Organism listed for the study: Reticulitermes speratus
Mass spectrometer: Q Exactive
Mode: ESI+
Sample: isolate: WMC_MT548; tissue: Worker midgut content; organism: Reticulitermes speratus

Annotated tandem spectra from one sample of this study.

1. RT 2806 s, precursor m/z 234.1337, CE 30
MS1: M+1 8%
89.0603 0.047 <C4H9O2+>
101.0604 0.127 <C5H9O2+>
111.0447 0.158 <C6H7O2+>
129.0551 0.080 <C6H9O3+>
155.0707 0.275 <C8H11O3+ (loss of C2H9NO2)>
173.0813 0.508 <C8H13O4+ (loss of C2H7NO)>
174.0849 0.044
199.0968 0.076 <C10H15O4+ (loss of H2O + NH3)>
217.1074 1.000 <C10H17O5+ (loss of NH3)>
218.1103 0.132
Result: Ion formula C10H20NO5+; adduct and structure open.

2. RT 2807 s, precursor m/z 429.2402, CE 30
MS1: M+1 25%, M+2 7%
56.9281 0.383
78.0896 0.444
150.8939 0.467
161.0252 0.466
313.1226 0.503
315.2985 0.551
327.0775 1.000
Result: No confident match or formula.

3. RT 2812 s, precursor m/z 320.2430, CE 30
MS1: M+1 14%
69.0707 0.263 <C5H9+>
109.1018 0.030
111.1174 1.000 <C8H15+>
112.1203 0.114
129.1280 0.208 <C8H17O+>
149.0234 0.143
167.0339 0.033
199.1693 0.156 <C12H23O2+>
215.1654 0.035
Result: Likely formula C16H30O5 ([M+NH4]+, ion C16H34NO5+).

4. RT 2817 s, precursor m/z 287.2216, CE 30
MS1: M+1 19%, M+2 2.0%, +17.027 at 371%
69.0708 0.534 <C5H9+>
70.0741 0.031
111.1175 1.000 <C8H15+>
112.1209 0.079
Result: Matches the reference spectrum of 2,2,4-Trimethyl-1,3-pentadienol diisobutyrate. Formula C16H30O4, ion [M+H]+, structure CC(C)C(=O)OCC(C)(C)C(OC(=O)C(C)C)C(C)C. Compound class: Organic acids and derivatives > Carboxylic acids and derivatives.

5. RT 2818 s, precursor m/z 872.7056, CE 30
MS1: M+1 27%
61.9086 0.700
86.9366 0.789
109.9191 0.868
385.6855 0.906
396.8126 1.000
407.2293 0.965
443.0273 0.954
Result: No annotation.

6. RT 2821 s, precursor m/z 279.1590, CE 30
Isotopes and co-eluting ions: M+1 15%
57.0709 0.079 <C4H9+>
135.9458 0.141
149.0238 1.000 <C8H5O3+>
150.0271 0.091
153.9564 0.082
160.9901 0.061
179.0007 0.078
191.0708 0.080 <C11H11O3+ (loss of C5H12O)>
209.0810 0.111 <C11H13O4+ (loss of C5H10)>
221.0471 0.052
Result: Likely formula C16H22O4 ([M+H]+, ion C16H23O4+). Class: Benzene and substituted derivatives.
Chance of each structure for C16H22O4 [M+H]+: Dibutyl phthalate, CCCCOC(=O)c1ccccc1C(=O)OCCCC, p=30%; Diisobutyl phthalate, CC(C)COC(=O)c1ccccc1C(=O)OCC(C)C, p=9%; something else, p=61%

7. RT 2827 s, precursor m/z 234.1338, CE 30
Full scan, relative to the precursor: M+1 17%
89.0604 0.048 <C4H9O2+>
101.0605 0.113 <C5H9O2+>
111.0447 0.144 <C6H7O2+>
129.0550 0.076 <C6H9O3+>
155.0709 0.224 <C8H11O3+ (loss of C2H9NO2)>
173.0815 0.510 <C8H13O4+ (loss of C2H7NO)>
174.0848 0.043
199.0970 0.064 <C10H15O4+ (loss of H2O + NH3)>
217.1076 1.000 <C10H17O5+ (loss of NH3)>
218.1112 0.112
Result: Ion formula C10H20NO5+; adduct and structure open.

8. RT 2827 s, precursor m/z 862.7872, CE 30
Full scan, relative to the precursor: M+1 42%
69.0707 0.597 <C5H9+>
81.0705 0.781 <C6H9+>
83.0866 0.743 <C6H11+>
95.0863 0.701 <C7H11+>
109.1019 0.645 <C8H13+>
563.5031 1.000
564.5095 0.791
583.8901 0.426
603.5369 0.504 <C39H71O4+>
853.8281 0.413
Result: triacylglycerol; TG 51:2; C54H100O6; [M+NH4]+.

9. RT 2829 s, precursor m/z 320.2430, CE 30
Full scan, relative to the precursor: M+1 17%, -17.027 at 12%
57.0708 0.036
59.0504 0.041
69.0709 0.270 <C5H9+>
71.0863 0.035
109.1014 0.033
111.1176 1.000 <C8H15+>
112.1207 0.069
129.1280 0.213 <C8H17O+>
149.0237 0.160
199.1695 0.137 <C12H23O2+>
Result: Likely formula C16H30O5 ([M+NH4]+, ion C16H34NO5+).

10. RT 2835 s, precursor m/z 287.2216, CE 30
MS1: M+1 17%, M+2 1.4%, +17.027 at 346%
69.0707 0.541 <C5H9+>
111.1175 1.000 <C8H15+>
112.1208 0.090
Result: [M+H]+ of 2,2,4-Trimethyl-1,3-pentadienol diisobutyrate (C16H30O4); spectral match. CC(C)C(=O)OCC(C)(C)C(OC(=O)C(C)C)C(C)C

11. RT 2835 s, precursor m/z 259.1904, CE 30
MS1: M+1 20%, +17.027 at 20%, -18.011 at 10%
57.0707 0.188
101.0604 0.528 <C5H9O2+>
111.0447 0.532 <C6H7O2+>
113.0602 0.146
122.9249 0.190
129.0551 1.000 <C6H9O3+>
147.0655 0.600 <C6H11O4+>
171.1021 0.158
174.9849 0.150
217.0320 0.121
Result: Formula C14H26O4, ion [M+H]+. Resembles dibutyladipate (CCCCOC(=O)CCCCC(=O)OCCCC) but not peak for peak; possibly an isomer. Class: Fatty Acyls.

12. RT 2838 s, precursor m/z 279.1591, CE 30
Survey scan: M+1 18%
57.0708 0.079 <C4H9+>
135.9457 0.130
149.0237 1.000 <C8H5O3+>
150.0270 0.088
153.9563 0.091
160.9898 0.052
179.0005 0.079
191.0707 0.073 <C11H11O3+ (loss of C5H12O)>
209.0811 0.130 <C11H13O4+ (loss of C5H10)>
221.0474 0.063
Result: Likely formula C16H22O4 ([M+H]+, ion C16H23O4+). Class: Benzene and substituted derivatives.
Chance of each structure for C16H22O4 [M+H]+: Dibutyl phthalate, CCCCOC(=O)c1ccccc1C(=O)OCCCC, p=30%; Diisobutyl phthalate, CC(C)COC(=O)c1ccccc1C(=O)OCC(C)C, p=9%; something else, p=61%

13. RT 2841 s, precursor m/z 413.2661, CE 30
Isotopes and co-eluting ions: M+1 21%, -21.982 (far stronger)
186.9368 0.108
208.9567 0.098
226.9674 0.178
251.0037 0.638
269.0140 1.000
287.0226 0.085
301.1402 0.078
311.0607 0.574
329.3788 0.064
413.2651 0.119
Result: Unassigned.

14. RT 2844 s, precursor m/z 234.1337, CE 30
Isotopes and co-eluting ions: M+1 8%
101.0606 0.102 <C5H9O2+>
109.1020 0.043 <C8H13+>
111.0445 0.135 <C6H7O2+>
129.0549 0.071 <C6H9O3+>
155.0707 0.283 <C8H11O3+ (loss of C2H9NO2)>
173.0813 0.569 <C8H13O4+ (loss of C2H7NO)>
174.0849 0.055
199.0963 0.109 <C10H15O4+ (loss of H2O + NH3)>
217.1073 1.000 <C10H17O5+ (loss of NH3)>
218.1109 0.127
Result: Ion formula C10H20NO5+; adduct and structure open.

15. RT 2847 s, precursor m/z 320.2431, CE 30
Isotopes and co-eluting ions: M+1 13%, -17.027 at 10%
69.0707 0.250 <C5H9+>
109.1015 0.048 <C8H13+>
111.1174 1.000 <C8H15+>
112.1208 0.102
129.1277 0.239 <C8H17O+>
149.0235 0.130
199.1697 0.108 <C12H23O2+>
Result: Likely formula C16H30O5 ([M+NH4]+, ion C16H34NO5+).

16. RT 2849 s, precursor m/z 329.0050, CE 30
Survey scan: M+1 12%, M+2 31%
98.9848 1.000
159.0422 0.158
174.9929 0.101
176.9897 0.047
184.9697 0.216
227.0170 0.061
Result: Not annotated.

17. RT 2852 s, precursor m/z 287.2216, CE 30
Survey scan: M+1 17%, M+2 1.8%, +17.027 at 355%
69.0707 0.522 <C5H9+>
111.1174 1.000 <C8H15+>
112.1208 0.082
Result: Putatively 2,2,4-Trimethyl-1,3-pentadienol diisobutyrate (C16H30O4, [M+H]+): CC(C)C(=O)OCC(C)(C)C(OC(=O)C(C)C)C(C)C. (Carboxylic acids and derivatives)

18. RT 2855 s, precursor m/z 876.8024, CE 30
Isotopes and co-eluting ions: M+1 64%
69.0708 0.211 <C5H9+>
81.0706 0.362 <C6H9+>
83.0864 0.308 <C6H11+>
95.0864 0.395 <C7H11+>
97.1019 0.241 <C7H13+>
109.1019 0.330 <C8H13+>
265.2519 0.220
577.5198 1.000 <C37H69O4+>
578.5221 0.309
603.5361 0.310 <C39H71O4+>
Result: [M+NH4]+ of TG 52:2, C55H102O6 (rule-based lipid annotation). Only the total of carbons and double bonds is known.

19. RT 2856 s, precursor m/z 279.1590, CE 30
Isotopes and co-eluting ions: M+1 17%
57.0708 0.080 <C4H9+>
135.9457 0.124
149.0236 1.000 <C8H5O3+>
150.0271 0.101
153.9563 0.080
160.9898 0.057
179.0004 0.092
191.0705 0.078 <C11H11O3+ (loss of C5H12O)>
209.0811 0.118 <C11H13O4+ (loss of C5H10)>
221.0469 0.052
Result: Likely formula C16H22O4 ([M+H]+, ion C16H23O4+). Class: Benzene and substituted derivatives.
Chance of each structure for C16H22O4 [M+H]+: Dibutyl phthalate, CCCCOC(=O)c1ccccc1C(=O)OCCCC, p=30%; Diisobutyl phthalate, CC(C)COC(=O)c1ccccc1C(=O)OCC(C)C, p=9%; something else, p=61%

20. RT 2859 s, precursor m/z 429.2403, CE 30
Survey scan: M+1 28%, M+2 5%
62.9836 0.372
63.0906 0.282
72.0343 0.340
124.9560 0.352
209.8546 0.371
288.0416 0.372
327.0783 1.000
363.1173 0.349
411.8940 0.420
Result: Not annotated.

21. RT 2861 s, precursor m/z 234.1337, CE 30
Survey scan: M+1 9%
59.0500 0.038
101.0602 0.107 <C5H9O2+>
111.0445 0.112 <C6H7O2+>
129.0552 0.078 <C6H9O3+>
155.0706 0.234 <C8H11O3+ (loss of C2H9NO2)>
173.0812 0.536 <C8H13O4+ (loss of C2H7NO)>
174.0851 0.041
199.0969 0.062 <C10H15O4+ (loss of H2O + NH3)>
217.1074 1.000 <C10H17O5+ (loss of NH3)>
218.1114 0.100
Result: Ion formula C10H20NO5+; adduct and structure open.

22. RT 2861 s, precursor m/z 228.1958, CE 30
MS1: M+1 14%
67.0549 0.318 <C5H7+>
81.0707 0.408 <C6H9+>
83.0862 0.473 <C6H11+>
84.9606 0.709
95.0863 0.881 <C7H11+>
97.1017 0.369 <C7H13+>
109.1019 1.000 <C8H13+>
123.1173 0.244 <C9H15+>
163.9656 0.314
175.1481 0.715 <C13H19+ (loss of 2 H2O + NH3)>
Result: Ion formula C13H26NO2+; adduct and structure open.

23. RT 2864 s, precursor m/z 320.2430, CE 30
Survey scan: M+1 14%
69.0708 0.236 <C5H9+>
109.1016 0.044 <C8H13+>
111.1175 1.000 <C8H15+>
112.1208 0.103
122.9253 0.045
129.1276 0.199 <C8H17O+>
149.0236 0.178
167.0339 0.044
199.1701 0.150 <C12H23O2+>
215.1644 0.046 <C12H23O3+>
Result: Ion formula C16H34NO5+; adduct and structure open.

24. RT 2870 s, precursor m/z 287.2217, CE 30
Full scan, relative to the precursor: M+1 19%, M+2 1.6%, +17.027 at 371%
69.0708 0.538 <C5H9+>
111.1176 1.000 <C8H15+>
112.1209 0.084
Result: 2,2,4-Trimethyl-1,3-pentadienol diisobutyrate, CC(C)C(=O)OCC(C)(C)C(OC(=O)C(C)C)C(C)C; C16H30O4, [M+H]+. No standard was run.
Chance of each structure for C16H30O4 [M+H]+: 2,2,4-Trimethyl-1,3-pentadienol diisobutyrate, CC(C)C(=O)OCC(C)(C)C(OC(=O)C(C)C)C(C)C, p=93%; something else, p=7%

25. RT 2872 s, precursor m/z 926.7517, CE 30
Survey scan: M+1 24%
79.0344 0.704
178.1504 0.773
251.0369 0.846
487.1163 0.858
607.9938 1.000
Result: No annotation.

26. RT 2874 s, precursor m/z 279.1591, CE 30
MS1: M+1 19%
57.0708 0.075 <C4H9+>
135.9458 0.113
149.0238 1.000 <C8H5O3+>
150.0271 0.083
153.9565 0.084
160.9900 0.049
179.0006 0.070
191.0710 0.072 <C11H11O3+ (loss of C5H12O)>
209.0815 0.125 <C11H13O4+ (loss of C5H10)>
221.0470 0.055
Result: Likely formula C16H22O4 ([M+H]+, ion C16H23O4+). Class: Benzene and substituted derivatives.
Chance of each structure for C16H22O4 [M+H]+: Dibutyl phthalate, CCCCOC(=O)c1ccccc1C(=O)OCCCC, p=30%; Diisobutyl phthalate, CC(C)COC(=O)c1ccccc1C(=O)OCC(C)C, p=9%; something else, p=61%

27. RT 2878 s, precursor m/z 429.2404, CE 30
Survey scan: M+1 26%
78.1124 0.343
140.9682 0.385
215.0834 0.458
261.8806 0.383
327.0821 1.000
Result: No annotation.

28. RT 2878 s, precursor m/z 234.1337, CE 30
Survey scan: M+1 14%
89.0604 0.064 <C4H9O2+>
101.0608 0.099 <C5H9O2+>
111.0448 0.211 <C6H7O2+>
129.0551 0.085 <C6H9O3+>
155.0708 0.319 <C8H11O3+ (loss of C2H9NO2)>
173.0813 0.599 <C8H13O4+ (loss of C2H7NO)>
174.0845 0.060
199.0969 0.075 <C10H15O4+ (loss of H2O + NH3)>
217.1075 1.000 <C10H17O5+ (loss of NH3)>
218.1109 0.106
Result: Ion formula C10H20NO5+; adduct and structure open.

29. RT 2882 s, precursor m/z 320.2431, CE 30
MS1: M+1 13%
59.0500 0.037
69.0709 0.299 <C5H9+>
111.1175 1.000 <C8H15+>
112.1208 0.125
129.1278 0.167 <C8H17O+>
149.0239 0.167
199.1694 0.140 <C12H23O2+>
215.1662 0.036
Result: Likely formula C16H30O5 ([M+NH4]+, ion C16H34NO5+).

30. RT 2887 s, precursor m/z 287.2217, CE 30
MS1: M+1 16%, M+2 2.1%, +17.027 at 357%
69.0707 0.571 <C5H9+>
111.1175 1.000 <C8H15+>
112.1207 0.091
Result: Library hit: 2,2,4-Trimethyl-1,3-pentadienol diisobutyrate; C16H30O4; [M+H]+; CC(C)C(=O)OCC(C)(C)C(OC(=O)C(C)C)C(C)C. Isomers are not excluded.

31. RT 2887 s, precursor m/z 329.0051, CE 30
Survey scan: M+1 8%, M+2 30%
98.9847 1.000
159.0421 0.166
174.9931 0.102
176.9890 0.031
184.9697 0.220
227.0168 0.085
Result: No confident match or formula.

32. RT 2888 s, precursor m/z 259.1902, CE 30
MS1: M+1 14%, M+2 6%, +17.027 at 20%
57.0709 0.275 <C4H9+>
101.0604 0.531 <C5H9O2+>
111.0448 0.629 <C6H7O2+>
113.0603 0.152 <C6H9O2+>
122.9250 0.107
129.0552 1.000 <C6H9O3+>
147.0656 0.802 <C6H11O4+>
171.1021 0.150 <C9H15O3+ (loss of C5H12O)>
174.9852 0.188
185.1175 0.141 <C10H17O3+ (loss of C4H10O)>
Result: Likely formula C14H26O4 ([M+H]+, ion C14H27O4+).
Chance of each structure for C14H26O4 [M+H]+: Diisobutyl adipate, CC(C)COC(=O)CCCCC(=O)OCC(C)C, p=49%; dibutyladipate, CCCCOC(=O)CCCCC(=O)OCCCC, p=13%; something else, p=38%

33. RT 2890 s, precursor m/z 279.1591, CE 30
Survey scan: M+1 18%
57.0707 0.071 <C4H9+>
135.9457 0.127
149.0236 1.000 <C8H5O3+>
150.0271 0.085
153.9563 0.086
160.9898 0.062
179.0006 0.094
191.0708 0.083 <C11H11O3+ (loss of C5H12O)>
209.0811 0.119 <C11H13O4+ (loss of C5H10)>
221.0470 0.063
Result: Likely formula C16H22O4 ([M+H]+, ion C16H23O4+). Class: Benzene and substituted derivatives.
Chance of each structure for C16H22O4 [M+H]+: Dibutyl phthalate, CCCCOC(=O)c1ccccc1C(=O)OCCCC, p=30%; Diisobutyl phthalate, CC(C)COC(=O)c1ccccc1C(=O)OCC(C)C, p=9%; something else, p=61%

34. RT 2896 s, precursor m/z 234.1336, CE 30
89.0604 0.052 <C4H9O2+>
101.0603 0.112 <C5H9O2+>
111.0449 0.154 <C6H7O2+>
129.0549 0.094 <C6H9O3+>
155.0707 0.271 <C8H11O3+ (loss of C2H9NO2)>
173.0813 0.621 <C8H13O4+ (loss of C2H7NO)>
174.0849 0.042
199.0970 0.099 <C10H15O4+ (loss of H2O + NH3)>
217.1073 1.000 <C10H17O5+ (loss of NH3)>
218.1107 0.130
Result: Ion formula C10H20NO5+; adduct and structure open.

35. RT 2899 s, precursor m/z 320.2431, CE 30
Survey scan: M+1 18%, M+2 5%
57.0707 0.034
69.0708 0.215 <C5H9+>
111.1174 1.000 <C8H15+>
112.1207 0.080
129.1279 0.244 <C8H17O+>
149.0239 0.166
199.1699 0.108 <C12H23O2+>
215.1639 0.035
Result: Likely formula C16H30O5 ([M+NH4]+, ion C16H34NO5+).

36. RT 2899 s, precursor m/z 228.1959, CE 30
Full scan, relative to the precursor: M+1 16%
81.0707 0.484 <C6H9+>
83.0866 0.476 <C6H11+>
84.9605 0.735
95.0862 1.000 <C7H11+>
97.1017 0.390 <C7H13+>
109.1018 0.894 <C8H13+>
133.1011 0.231 <C10H13+ (loss of C3H13NO2)>
163.9655 0.290
175.1482 0.648 <C13H19+ (loss of 2 H2O + NH3)>
193.1592 0.258 <C13H21O+ (loss of H2O + NH3)>
Result: Likely formula C13H22O2 ([M+NH4]+, ion C13H26NO2+).

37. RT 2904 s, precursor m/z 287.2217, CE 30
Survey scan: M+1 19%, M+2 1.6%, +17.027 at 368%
69.0707 0.498 <C5H9+>
111.1174 1.000 <C8H15+>
112.1207 0.084
Result: [M+H]+, C16H30O4, CC(C)C(=O)OCC(C)(C)C(OC(=O)C(C)C)C(C)C, 2,2,4-Trimethyl-1,3-pentadienol diisobutyrate [level 2]. (Organic acids and derivatives > Carboxylic acids and derivatives)

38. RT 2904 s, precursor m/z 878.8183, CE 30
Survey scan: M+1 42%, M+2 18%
69.0706 0.437 <C5H9+>
71.0860 0.456 <C5H11+>
81.0705 0.599 <C6H9+>
85.1023 0.500 <C6H13+>
95.0860 1.000 <C7H11+>
97.1014 0.511 <C7H13+>
109.1021 0.590 <C8H13+>
123.1172 0.537 <C9H15+>
138.0706 0.433
577.5200 0.829 <C37H69O4+>
Result: Likely formula C55H104O6 ([M+NH4]+, ion C55H108NO6+). Class: Glycerolipids.
